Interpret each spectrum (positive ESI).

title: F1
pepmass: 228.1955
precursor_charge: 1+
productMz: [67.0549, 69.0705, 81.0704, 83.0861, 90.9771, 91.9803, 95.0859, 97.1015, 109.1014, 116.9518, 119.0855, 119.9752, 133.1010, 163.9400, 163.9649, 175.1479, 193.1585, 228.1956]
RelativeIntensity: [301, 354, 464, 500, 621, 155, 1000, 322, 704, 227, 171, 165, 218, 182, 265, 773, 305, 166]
label: ["C5H7+", "C5H9+", "C6H9+", "C6H11+", null, null, "C7H11+", "C7H13+", "C8H13+", null, "C9H11+", null, "C10H13+", null, null, "C13H19+", "C13H21O+", "C13H26NO2+ precursor"]
Interpretation: The ion is C13H26NO2+. tR 4.6 min.

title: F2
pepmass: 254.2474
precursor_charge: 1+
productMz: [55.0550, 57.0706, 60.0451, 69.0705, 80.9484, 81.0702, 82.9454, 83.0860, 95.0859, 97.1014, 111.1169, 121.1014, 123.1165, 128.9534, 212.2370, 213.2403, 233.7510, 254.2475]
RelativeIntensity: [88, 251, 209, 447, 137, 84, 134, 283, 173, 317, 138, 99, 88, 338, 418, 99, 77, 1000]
label: ["C4H7+", "C4H9+", "C2H6NO+", "C5H9+", null, "C6H9+", null, "C6H11+", "C7H11+", "C7H13+", "C8H15+", "C9H13+", "C9H15+", null, "C14H30N+", null, null, "C16H32NO+ precursor"]
Interpretation: The ion is C16H32NO+. tR 4.8 min.
Ranked candidates: N-[(Z)-tetradec-9-enyl]acetamide, CCCCC=CCCCCCCCCNC(C)=O as [M+H]+ (0.12); N-(3-hydroxytetradecan-2-yl)acetamide, CCCCCCCCCCCC(O)C(C)NC(C)=O as [M+H-H2O]+ (0.07); not listed (0.81)

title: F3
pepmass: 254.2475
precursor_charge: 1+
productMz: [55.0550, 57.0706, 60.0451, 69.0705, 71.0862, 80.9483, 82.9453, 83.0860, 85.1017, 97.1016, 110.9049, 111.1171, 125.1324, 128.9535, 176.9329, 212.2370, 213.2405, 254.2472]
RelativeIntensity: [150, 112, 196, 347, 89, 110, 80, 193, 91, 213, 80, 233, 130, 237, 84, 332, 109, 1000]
label: ["C4H7+", "C4H9+", "C2H6NO+", "C5H9+", "C5H11+", null, null, "C6H11+", "C6H13+", "C7H13+", null, "C8H15+", "C9H17+", null, null, "C14H30N+", null, "C16H32NO+ precursor"]
Interpretation: The ion is C16H32NO+. tR 5.0 min.
Ranked candidates: N-[(Z)-tetradec-9-enyl]acetamide, CCCCC=CCCCCCCCCNC(C)=O as [M+H]+ (0.12); N-(3-hydroxytetradecan-2-yl)acetamide, CCCCCCCCCCCC(O)C(C)NC(C)=O as [M+H-H2O]+ (0.07); not listed (0.81)

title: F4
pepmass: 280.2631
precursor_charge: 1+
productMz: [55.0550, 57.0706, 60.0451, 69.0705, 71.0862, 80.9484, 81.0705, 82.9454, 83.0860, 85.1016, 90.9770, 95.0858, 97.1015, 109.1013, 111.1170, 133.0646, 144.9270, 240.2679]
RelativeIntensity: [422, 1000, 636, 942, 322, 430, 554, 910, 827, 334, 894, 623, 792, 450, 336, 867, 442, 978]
label: ["C4H7+", "C4H9+", "C2H6NO+", "C5H9+", "C5H11+", null, "C6H9+", null, "C6H11+", "C6H13+", null, "C7H11+", "C7H13+", "C8H13+", "C8H15+", null, null, null]
Interpretation: The ion is C18H34NO+. tR 5.2 min.

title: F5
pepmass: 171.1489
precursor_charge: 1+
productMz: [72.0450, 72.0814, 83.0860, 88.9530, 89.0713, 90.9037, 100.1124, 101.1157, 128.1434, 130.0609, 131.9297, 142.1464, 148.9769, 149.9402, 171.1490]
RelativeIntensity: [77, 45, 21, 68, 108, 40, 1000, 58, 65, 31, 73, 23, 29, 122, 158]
label: ["C3H6NO+", "C4H10N+", null, null, "C3H9N2O+", null, "C6H14N+", null, "C8H18N+", null, null, null, null, null, "C9H19N2O+ precursor"]
Interpretation: Likely formula C9H18N2O ([M+H]+, ion C9H19N2O+). tR 5.8 min.
Ranked candidates for C9H18N2O [M+H]+: 2-amino-N-cyclohexylpropanamide, CC(N)C(=O)NC1CCCCC1 (0.21); not listed (0.79)

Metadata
Sample origin: Homo sapiens
Instrument: Q Exactive
Study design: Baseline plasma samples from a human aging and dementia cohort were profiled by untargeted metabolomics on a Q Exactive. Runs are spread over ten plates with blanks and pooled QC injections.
Sample metadata: material: blood plasma
Data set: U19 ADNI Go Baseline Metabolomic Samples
